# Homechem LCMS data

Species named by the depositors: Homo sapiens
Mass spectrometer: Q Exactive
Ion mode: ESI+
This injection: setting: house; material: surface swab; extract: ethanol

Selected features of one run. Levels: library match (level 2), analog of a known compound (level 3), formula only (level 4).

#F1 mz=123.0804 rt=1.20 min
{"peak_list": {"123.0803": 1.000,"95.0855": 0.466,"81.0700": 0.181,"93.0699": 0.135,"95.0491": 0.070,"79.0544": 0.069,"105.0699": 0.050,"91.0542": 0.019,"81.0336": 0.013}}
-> The ion is C8H11O+. Estimated probability 1.00.
Peak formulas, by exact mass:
  79.0544 C6H7+ loss of C2H4O
  81.0700 C6H9+ loss of C2H2O
  93.0699 C7H9+ loss of CH2O
  95.0491 C6H7O+ loss of C2H4
  95.0855 C7H11+ loss of CO
  105.0699 C8H9+ loss of H2O
  123.0803 precursor

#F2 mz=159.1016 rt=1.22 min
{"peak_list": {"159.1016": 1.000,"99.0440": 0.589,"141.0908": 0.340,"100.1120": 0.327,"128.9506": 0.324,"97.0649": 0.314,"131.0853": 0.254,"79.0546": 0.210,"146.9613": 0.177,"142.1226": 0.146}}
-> C8H15O3+; most likely C8H14O3 as [M+H]+. No structure assigned. Estimated probability 0.92.
Peak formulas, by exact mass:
  79.0546 C6H7+ loss of C2H8O3
  97.0649 C6H9O+ loss of C2H6O2
  99.0440 C5H7O2+ loss of C3H8O
  141.0908 C8H13O2+ loss of H2O
  159.1016 precursor

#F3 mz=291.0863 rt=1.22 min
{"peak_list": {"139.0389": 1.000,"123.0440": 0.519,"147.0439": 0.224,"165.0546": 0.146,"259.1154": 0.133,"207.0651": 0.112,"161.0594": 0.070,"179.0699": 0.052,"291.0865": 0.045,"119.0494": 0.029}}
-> [M+H]+, C15H14O6, c1(O)cc(C2Oc3cc(O)cc(O)c3CC2O)ccc1O, epicatechin [level 2] The spectrum does not separate it from 3`,4,4`,5,7-Pentahydroxyflavan (Oc1cc(O)c2c(c1)OC(c1ccc(O)c(O)c1)CC2O). Class: Phenylpropanoids and polyketides > Flavonoids.
Peak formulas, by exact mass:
  119.0494 C8H7O+
  123.0440 C7H7O2+
  139.0389 C7H7O3+
  147.0439 C9H7O2+
  161.0594 C10H9O2+
  165.0546 C9H9O3+
  179.0699 C10H11O3+
  207.0651 C11H11O4+ loss of C4H4O2
  291.0865 precursor
